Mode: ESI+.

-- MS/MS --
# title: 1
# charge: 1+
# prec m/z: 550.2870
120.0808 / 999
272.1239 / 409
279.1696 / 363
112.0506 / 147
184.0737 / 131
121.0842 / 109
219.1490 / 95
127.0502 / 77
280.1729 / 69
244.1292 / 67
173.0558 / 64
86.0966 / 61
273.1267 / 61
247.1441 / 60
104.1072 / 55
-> Composition C26H40N5O8+; not identified further. Retention time: 299 s.
Annotated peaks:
- m/z 279.1696 C15H23N2O3+
- m/z 272.1239 C11H18N3O5+
- m/z 247.1441 C14H19N2O2+
- m/z 244.1292 C10H18N3O4+
- m/z 219.1490 C13H19N2O+
- m/z 173.0558 C6H9N2O4+
- m/z 127.0502 C5H7N2O2+
- m/z 120.0808 C8H10N+
- m/z 112.0506 C4H6N3O+
- m/z 104.1072 C5H14NO+
- m/z 86.0966 C5H12N+

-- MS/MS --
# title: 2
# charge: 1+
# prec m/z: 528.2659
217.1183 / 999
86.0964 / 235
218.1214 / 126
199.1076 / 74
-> Not annotated. Retention time: 290 s.

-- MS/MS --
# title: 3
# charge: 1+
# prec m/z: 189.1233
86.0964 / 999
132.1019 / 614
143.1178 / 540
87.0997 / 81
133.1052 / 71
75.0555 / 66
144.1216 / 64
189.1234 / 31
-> Composition C8H17N2O3+; not identified further. Retention time: 301 s.
Annotated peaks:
- m/z 189.1234 C8H17N2O3+ precursor
- m/z 143.1178 C7H15N2O+ (CH2O2 lost)
- m/z 132.1019 C6H14NO2+ (C2H3NO lost)
- m/z 86.0964 C5H12N+ (C3H5NO3 lost)
- m/z 75.0555 C2H7N2O+ (C6H10O2 lost)

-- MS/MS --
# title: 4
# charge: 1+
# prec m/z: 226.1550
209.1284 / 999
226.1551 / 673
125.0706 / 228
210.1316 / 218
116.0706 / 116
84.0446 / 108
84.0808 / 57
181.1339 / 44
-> Composition C11H20N3O2+; not identified further. Retention time: 295 s.
Annotated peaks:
- m/z 226.1551 C11H20N3O2+ precursor
- m/z 209.1284 C11H17N2O2+ (NH3 lost)
- m/z 181.1339 C10H17N2O+ (CH3NO lost)
- m/z 125.0706 C6H9N2O+ (C5H11NO lost)
- m/z 116.0706 C5H10NO2+ (C6H10N2 lost)
- m/z 84.0808 C5H10N+ (C6H10N2O2 lost)
- m/z 84.0446 C4H6NO+ (C7H14N2O lost)

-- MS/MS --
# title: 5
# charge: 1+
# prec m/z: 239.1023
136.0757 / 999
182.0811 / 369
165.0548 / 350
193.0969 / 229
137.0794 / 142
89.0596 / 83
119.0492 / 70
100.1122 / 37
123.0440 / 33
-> C11H14N2O4, seen as [M+H]+. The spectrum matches Gly-Tyr, C(=O)(O)C(Cc1ccc(O)cc1)NC(=O)CN (MSI level 2). (Carboxylic acids and derivatives). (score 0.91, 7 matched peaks). Retention time: 300 s.
Annotated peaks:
- m/z 193.0969 C10H13N2O2+ (CH2O2 lost)
- m/z 182.0811 C9H12NO3+ (C2H3NO lost)
- m/z 165.0548 C9H9O3+ (C2H6N2O lost)
- m/z 136.0757 C8H10NO+ tyrosine immonium
- m/z 123.0440 C7H7O2+ (C4H8N2O2 lost)
- m/z 119.0492 C8H7O+ (C3H8N2O3 lost)

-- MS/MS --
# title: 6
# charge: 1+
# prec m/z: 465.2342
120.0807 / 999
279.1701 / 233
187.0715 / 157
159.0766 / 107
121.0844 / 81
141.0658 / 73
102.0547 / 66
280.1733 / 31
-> Likely formula C22H32N4O7 ([M+H]+, ion C22H33N4O7+). Likely class: Polypeptides. Retention time: 295 s.
Annotated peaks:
- m/z 279.1701 C15H23N2O3+ (C7H10N2O4 lost)
- m/z 187.0715 C7H11N2O4+
- m/z 159.0766 C6H11N2O3+
- m/z 141.0658 C6H9N2O2+
- m/z 120.0807 C8H10N+
- m/z 102.0547 C4H8NO2+

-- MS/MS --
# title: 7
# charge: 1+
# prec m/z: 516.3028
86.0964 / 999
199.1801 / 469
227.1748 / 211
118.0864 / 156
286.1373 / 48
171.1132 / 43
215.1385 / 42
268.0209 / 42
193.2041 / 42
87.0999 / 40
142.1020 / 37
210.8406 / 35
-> Likely formula C23H41N5O8 ([M+H]+, ion C23H42N5O8+). Likely class: Polypeptides. Retention time: 301 s.
Annotated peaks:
- m/z 227.1748 C12H23N2O2+
- m/z 215.1385 C10H19N2O3+
- m/z 199.1801 C11H23N2O+
- m/z 171.1132 C8H15N2O2+
- m/z 118.0864 C5H12NO2+
- m/z 86.0964 C5H12N+

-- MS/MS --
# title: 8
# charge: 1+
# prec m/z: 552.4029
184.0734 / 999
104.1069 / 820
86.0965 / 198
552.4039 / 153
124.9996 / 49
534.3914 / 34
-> [M+H]+ of LPC 20:0, C28H58NO7P (rule-based lipid annotation). Retention time: 299 s.
Annotated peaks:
- m/z 552.4039 C28H59NO7P+ precursor
- m/z 184.0734 C5H15NO4P+
- m/z 124.9996 C2H6O4P+
- m/z 104.1069 C5H14NO+
- m/z 86.0965 C5H12N+

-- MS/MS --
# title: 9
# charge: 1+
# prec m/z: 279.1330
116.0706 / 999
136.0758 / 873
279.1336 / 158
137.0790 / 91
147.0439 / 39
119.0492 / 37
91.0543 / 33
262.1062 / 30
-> tyrosyl-proline, C14H18N2O4, [M+H]+, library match (level 2). SMILES NC(Cc1ccc(O)cc1)C(=O)N1CCCC1C(=O)O. Class: Organic acids and derivatives / Carboxylic acids and derivatives. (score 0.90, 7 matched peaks). Retention time: 288 s.
Annotated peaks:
- m/z 279.1336 C14H19N2O4+ precursor
- m/z 147.0439 C9H7O2+ (C5H12N2O2 lost)
- m/z 136.0758 C8H10NO+ tyrosine immonium
- m/z 119.0492 C8H7O+ (C6H12N2O3 lost)
- m/z 116.0706 C5H10NO2+ (C9H9NO2 lost)
- m/z 91.0543 C7H7+ benzyl/tropylium

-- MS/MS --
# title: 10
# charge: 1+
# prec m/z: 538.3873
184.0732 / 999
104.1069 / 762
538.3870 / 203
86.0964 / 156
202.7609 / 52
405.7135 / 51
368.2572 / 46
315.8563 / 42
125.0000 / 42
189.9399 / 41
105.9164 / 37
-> lysophosphatidylcholine; LPC 19:0; C27H56NO7P; [M+H]+. Retention time: 303 s.
Annotated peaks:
- m/z 538.3870 C27H57NO7P+ precursor
- m/z 368.2572 C17H39NO5P+ (C10H18O2 lost)
- m/z 184.0732 C5H15NO4P+
- m/z 125.0000 C2H6O4P+
- m/z 104.1069 C5H14NO+
- m/z 86.0964 C5H12N+

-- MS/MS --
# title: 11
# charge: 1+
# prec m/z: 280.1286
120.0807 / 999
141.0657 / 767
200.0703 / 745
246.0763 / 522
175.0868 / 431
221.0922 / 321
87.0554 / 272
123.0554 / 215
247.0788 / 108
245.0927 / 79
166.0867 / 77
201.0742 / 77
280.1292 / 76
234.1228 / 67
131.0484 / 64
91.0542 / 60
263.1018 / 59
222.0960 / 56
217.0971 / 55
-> Level 3: C13H17N3O4 | [M+H]+ | asparaginyl-phenylalanine or isomer | c1ccccc1CC(NC(=O)C(N)CC(N)=O)C(=O)O. Compound class: Carboxylic acids and derivatives. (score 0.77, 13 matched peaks). Retention time: 296 s.
Annotated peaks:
- m/z 280.1292 C13H18N3O4+ precursor
- m/z 263.1018 C13H15N2O4+ (NH3 lost)
- m/z 245.0927 C13H13N2O3+ (H2O + NH3 lost)
- m/z 234.1228 C12H16N3O2+ (CH2O2 lost)
- m/z 221.0922 C11H13N2O3+ (C2H5NO lost)
- m/z 217.0971 C12H13N2O2+ (CH5NO2 lost)
- m/z 200.0703 C12H10NO2+ (CH8N2O2 lost)
- m/z 175.0868 C10H11N2O+ (C3H7NO3 lost)
- m/z 166.0867 C9H12NO2+ (C4H6N2O2 lost)
- m/z 131.0484 C9H7O+ (C4H11N3O3 lost)
- m/z 120.0807 C8H10N+ (C5H8N2O4 lost)
- m/z 91.0542 C7H7+ (C6H11N3O4 lost)
- m/z 87.0554 C3H7N2O+ (C10H11NO3 lost)

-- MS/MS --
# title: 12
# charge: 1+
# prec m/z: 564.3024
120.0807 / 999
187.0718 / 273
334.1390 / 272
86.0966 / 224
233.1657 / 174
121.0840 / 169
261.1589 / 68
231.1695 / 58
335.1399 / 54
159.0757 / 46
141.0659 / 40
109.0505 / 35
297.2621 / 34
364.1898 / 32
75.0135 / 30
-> Likely formula C27H41N5O8 ([M+H]+, ion C27H42N5O8+). Retention time: 294 s.
Annotated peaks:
- m/z 334.1390 C16H20N3O5+
- m/z 261.1589 C15H21N2O2+
- m/z 233.1657 C14H21N2O+
- m/z 231.1695 C11H23N2O3+
- m/z 187.0718 C7H11N2O4+
- m/z 159.0757 C6H11N2O3+
- m/z 120.0807 C8H10N+
- m/z 86.0966 C5H12N+

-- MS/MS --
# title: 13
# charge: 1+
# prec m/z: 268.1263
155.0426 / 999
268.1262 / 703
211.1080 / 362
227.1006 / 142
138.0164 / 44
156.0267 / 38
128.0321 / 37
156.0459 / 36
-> Likely formula C10H19N3O4 ([M+Na]+, ion C10H19N3NaO4+). Likely class: Carboxylic acids and derivatives. Another ion of the same compound would help confirm this. Retention time: 302 s.
Annotated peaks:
- m/z 268.1262 C10H19N3NaO4+ precursor
- m/z 227.1006 C8H16N2NaO4+ (C2H3N lost)
- m/z 211.1080 C10H15N2O3+ (H4NNaO lost)
- m/z 155.0426 C4H8N2NaO3+ (C6H11NO lost)
- m/z 138.0164 C4H5NNaO3+ (C6H14N2O lost)

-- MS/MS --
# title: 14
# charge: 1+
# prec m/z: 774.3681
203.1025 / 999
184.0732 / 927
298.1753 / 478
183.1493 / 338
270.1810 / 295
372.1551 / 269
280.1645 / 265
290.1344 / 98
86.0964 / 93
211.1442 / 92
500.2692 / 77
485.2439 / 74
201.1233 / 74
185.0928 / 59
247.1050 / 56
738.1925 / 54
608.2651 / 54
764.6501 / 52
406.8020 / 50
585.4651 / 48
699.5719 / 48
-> Not annotated. Retention time: 287 s.

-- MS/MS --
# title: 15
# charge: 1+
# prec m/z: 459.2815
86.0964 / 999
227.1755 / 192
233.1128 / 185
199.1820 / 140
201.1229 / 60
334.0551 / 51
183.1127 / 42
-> Likely formula C21H38N4O7 ([M+H]+, ion C21H39N4O7+). Retention time: 294 s.
Annotated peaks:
- m/z 233.1128 C9H17N2O5+
- m/z 227.1755 C12H23N2O2+
- m/z 201.1229 C9H17N2O3+
- m/z 183.1127 C9H15N2O2+
- m/z 86.0964 C5H12N+

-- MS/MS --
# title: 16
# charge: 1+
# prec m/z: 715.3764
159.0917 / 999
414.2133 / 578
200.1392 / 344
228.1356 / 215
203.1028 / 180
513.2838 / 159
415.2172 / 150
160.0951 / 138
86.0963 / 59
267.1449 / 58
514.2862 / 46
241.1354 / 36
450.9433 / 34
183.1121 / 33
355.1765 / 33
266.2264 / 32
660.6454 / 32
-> Likely formula C34H50N8O9 ([M+H]+, ion C34H51N8O9+). Retention time: 303 s.
Annotated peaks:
- m/z 267.1449 C12H19N4O3+
- m/z 203.1028 C8H15N2O4+
- m/z 200.1392 C9H18N3O2+
- m/z 159.0917 C10H11N2+
- m/z 86.0963 C5H12N+

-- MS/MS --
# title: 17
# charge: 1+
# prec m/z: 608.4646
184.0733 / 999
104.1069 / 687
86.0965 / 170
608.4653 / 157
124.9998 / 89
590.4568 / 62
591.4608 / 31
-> lysophosphatidylcholine; LPC 24:0; C32H66NO7P; [M+H]+. Branching and the place of the chain on the backbone are not determined. Retention time: 294 s.
Annotated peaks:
- m/z 608.4653 C32H67NO7P+ precursor
- m/z 184.0733 C5H15NO4P+
- m/z 124.9998 C2H6O4P+
- m/z 104.1069 C5H14NO+
- m/z 86.0965 C5H12N+

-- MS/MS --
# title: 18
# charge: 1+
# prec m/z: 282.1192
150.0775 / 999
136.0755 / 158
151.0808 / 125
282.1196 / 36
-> Composition C11H16N5O4+; not identified further. Retention time: 289 s.
Annotated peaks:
- m/z 282.1196 C11H16N5O4+ precursor
- m/z 150.0775 C6H8N5+ (C5H8O4 lost)
- m/z 136.0755 C8H10NO+ (C3H6N4O3 lost)

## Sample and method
Organism or sample type: Homo sapiens
MS platform: Q Exactive
Preparation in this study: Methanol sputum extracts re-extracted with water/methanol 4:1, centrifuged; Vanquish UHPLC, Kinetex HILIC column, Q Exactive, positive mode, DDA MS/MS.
Sample: material: sputum; extract: methanol, then water/methanol 4:1; clinical group: cystic fibrosis; treatment: tobramycin; method: HILIC positive DDA Q Exactive
Study: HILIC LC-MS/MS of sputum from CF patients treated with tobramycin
